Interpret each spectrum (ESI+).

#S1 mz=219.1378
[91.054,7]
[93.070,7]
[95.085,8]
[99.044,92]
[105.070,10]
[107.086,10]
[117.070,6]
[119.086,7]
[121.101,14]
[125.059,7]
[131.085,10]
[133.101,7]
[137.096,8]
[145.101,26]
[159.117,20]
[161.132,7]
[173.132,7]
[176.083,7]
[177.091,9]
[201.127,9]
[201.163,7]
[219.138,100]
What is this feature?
The ion is C14H19O2+. Retention 10.0 min.

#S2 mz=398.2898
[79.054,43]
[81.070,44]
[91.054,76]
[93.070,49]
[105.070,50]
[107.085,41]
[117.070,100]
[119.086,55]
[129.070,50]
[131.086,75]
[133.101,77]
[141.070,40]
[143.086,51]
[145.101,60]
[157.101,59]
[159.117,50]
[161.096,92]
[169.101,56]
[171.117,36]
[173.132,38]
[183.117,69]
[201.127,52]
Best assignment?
The ion is C22H40NO5+. Retention 9.8 min.

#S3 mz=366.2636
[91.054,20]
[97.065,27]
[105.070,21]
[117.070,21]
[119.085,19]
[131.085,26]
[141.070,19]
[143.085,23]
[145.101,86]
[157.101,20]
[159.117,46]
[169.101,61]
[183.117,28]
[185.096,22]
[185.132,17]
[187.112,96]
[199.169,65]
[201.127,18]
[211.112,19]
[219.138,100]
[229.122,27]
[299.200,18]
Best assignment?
The ion is C21H36NO4+. Retention 9.9 min.

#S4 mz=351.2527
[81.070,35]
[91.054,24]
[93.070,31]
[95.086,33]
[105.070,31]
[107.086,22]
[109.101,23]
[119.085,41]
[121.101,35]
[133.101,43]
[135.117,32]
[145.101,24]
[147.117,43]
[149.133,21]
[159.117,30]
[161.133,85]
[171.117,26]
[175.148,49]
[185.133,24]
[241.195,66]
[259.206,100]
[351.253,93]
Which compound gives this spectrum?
The ion is C21H35O4+. Retention 9.7 min.

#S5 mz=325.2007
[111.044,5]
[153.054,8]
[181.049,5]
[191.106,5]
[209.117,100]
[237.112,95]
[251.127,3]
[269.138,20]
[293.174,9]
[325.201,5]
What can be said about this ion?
Ion formula probably C18H29O5+. Retention 10.0 min.

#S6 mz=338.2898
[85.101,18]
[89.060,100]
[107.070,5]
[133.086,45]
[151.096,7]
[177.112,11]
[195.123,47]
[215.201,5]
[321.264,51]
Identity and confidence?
Likely formula C17H36O5 ([M+NH4]+, ion C17H40NO5+). Class: Organooxygen compounds. Retention 9.9 min.
Possible structures for C17H36O5 [M+NH4]+ (probability): 2-[2-[2-(2-nonoxyethoxy)ethoxy]ethoxy]ethanol, CCCCCCCCCOCCOCCOCCOCCO 34%; 2-[2-[2-[2-(7-methyloctoxy)ethoxy]ethoxy]ethoxy]ethanol, CC(C)CCCCCCOCCOCCOCCOCCO 6%; none of these 60%

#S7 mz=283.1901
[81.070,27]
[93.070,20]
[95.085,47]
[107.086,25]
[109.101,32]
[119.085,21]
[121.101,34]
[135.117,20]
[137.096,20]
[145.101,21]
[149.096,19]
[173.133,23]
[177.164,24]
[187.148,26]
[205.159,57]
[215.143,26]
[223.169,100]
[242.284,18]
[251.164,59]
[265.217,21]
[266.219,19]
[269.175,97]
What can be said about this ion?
Likely formula C16H26O4 ([M+H]+, ion C16H27O4+). Retention 9.9 min.

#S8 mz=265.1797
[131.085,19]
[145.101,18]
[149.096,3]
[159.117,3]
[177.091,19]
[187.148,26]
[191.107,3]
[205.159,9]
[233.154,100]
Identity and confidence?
Likely formula C16H24O3 ([M+H]+, ion C16H25O3+). Retention 10.2 min.

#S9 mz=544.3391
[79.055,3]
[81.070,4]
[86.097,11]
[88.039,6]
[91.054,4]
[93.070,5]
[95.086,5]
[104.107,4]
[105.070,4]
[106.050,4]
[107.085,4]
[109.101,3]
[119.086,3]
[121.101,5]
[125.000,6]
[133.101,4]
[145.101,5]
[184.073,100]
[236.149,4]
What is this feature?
Lipid: LPC 20:4 (C28H50NO7P, [M+H]+). Retention 9.7 min.

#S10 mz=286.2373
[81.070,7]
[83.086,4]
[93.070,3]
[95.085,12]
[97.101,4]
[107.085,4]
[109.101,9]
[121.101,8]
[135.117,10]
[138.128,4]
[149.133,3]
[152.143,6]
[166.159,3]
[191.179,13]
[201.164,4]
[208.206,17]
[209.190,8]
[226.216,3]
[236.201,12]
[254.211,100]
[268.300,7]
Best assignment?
The ion is C16H32NO3+. Retention 9.8 min.

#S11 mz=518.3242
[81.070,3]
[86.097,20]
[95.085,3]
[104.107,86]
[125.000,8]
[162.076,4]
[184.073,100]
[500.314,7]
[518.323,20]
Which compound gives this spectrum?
[M+H]+ of LPC 18:3, C26H48NO7P (rule-based lipid annotation). Retention 9.7 min.

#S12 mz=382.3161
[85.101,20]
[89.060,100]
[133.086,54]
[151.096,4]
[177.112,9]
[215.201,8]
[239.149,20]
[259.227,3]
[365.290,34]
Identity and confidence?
Likely formula C19H40O6 ([M+NH4]+, ion C19H44NO6+). Retention 9.9 min.
Possible structures for C19H40O6 [M+NH4]+ (probability): 3,6,9,12,15-Pentaoxatetracosan-1-ol, CCCCCCCCCOCCOCCOCCOCCOCCO 30%; CC(C)CCCCCCOCCOCCOCCOCCOCCO 5%; CCCCCC(C)CCOCCOCCOCCOCCOCCO 3%; none of these 62%

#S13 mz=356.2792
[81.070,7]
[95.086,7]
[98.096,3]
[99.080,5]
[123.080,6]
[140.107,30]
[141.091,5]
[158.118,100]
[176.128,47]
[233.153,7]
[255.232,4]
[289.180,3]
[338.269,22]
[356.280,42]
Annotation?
The ion is C20H38NO4+. Retention 9.8 min.

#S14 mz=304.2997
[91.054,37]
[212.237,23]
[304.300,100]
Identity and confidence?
The ion is C21H38N+. Retention 9.8 min.

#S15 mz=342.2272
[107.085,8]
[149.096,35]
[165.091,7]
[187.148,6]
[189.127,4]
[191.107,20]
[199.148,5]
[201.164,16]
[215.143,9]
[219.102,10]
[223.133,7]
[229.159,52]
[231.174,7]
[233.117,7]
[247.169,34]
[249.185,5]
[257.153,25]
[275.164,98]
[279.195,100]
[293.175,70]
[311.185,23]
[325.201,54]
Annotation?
Likely formula C18H28O5 ([M+NH4]+, ion C18H32NO5+). Retention 9.9 min.

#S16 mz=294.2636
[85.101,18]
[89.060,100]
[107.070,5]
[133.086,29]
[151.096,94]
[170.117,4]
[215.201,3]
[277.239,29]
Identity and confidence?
Likely formula C15H32O4 ([M+NH4]+, ion C15H36NO4+). Class: Organooxygen compounds. Retention 9.9 min.
Possible structures for C15H32O4 [M+NH4]+ (probability): 2-[2-(2-nonoxyethoxy)ethoxy]ethanol, CCCCCCCCCOCCOCCOCCO 45%; 2-[2-[2-(7-methyloctoxy)ethoxy]ethoxy]ethanol, CC(C)CCCCCCOCCOCCOCCO 4%; none of these 51%

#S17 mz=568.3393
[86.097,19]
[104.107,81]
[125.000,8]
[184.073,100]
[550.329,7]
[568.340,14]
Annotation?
LPC 22:6, C30H50NO7P, [M+H]+; lysophosphatidylcholine by its class-specific fragments. Retention 9.9 min.

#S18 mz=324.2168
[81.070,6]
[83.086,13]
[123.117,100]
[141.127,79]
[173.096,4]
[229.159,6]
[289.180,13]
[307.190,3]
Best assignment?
The ion is C18H30NO4+. Class: Benzene and substituted derivatives. Retention 9.9 min.

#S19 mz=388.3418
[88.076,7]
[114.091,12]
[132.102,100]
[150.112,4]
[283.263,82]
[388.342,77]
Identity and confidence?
The ion is C22H46NO4+. Class: Fatty Acyls. Retention 9.9 min.

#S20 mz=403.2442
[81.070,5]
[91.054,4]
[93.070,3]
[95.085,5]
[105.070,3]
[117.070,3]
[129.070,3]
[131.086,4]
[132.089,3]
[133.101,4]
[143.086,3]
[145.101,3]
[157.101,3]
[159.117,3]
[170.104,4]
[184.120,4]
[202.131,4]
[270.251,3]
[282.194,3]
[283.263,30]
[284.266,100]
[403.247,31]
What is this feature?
Unassigned. Retention 10.0 min.

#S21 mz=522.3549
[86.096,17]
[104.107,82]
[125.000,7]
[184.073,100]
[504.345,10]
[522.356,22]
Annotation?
Level 3: LPC 18:1 | C26H52NO7P | [M+H]+. Retention 10.2 min.

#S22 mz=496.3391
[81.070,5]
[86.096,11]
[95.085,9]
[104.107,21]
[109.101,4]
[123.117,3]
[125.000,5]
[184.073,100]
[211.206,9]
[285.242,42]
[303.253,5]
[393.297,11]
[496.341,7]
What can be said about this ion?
Lipid: LPC 16:0 (C24H50NO7P, [M+H]+). Retention 10.0 min.

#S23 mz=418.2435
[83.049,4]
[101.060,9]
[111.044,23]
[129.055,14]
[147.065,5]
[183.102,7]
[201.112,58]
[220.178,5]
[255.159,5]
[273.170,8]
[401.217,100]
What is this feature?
The ion is C20H36NO8+. Class: Carboxylic acids and derivatives. Retention 9.7 min.

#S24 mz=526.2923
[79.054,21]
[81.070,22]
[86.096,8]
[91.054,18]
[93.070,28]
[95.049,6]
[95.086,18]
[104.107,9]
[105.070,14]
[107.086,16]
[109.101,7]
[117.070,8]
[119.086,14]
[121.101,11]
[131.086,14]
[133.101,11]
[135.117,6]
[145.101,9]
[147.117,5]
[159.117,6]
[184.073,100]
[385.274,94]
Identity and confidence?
The ion is C27H45NO7P+. Retention 9.8 min.

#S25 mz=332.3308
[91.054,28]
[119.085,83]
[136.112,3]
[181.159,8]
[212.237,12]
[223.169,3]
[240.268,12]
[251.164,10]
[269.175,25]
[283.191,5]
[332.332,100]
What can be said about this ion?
The ion is C23H42N+. Retention 10.1 min.

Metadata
Source given for the study: Ocean Environmental Samples
Acquired on: Q Exactive
Method: Q Exactive LC-MS
Project: 220420 PlumesBlooms EnvMetabOrbi
Accession: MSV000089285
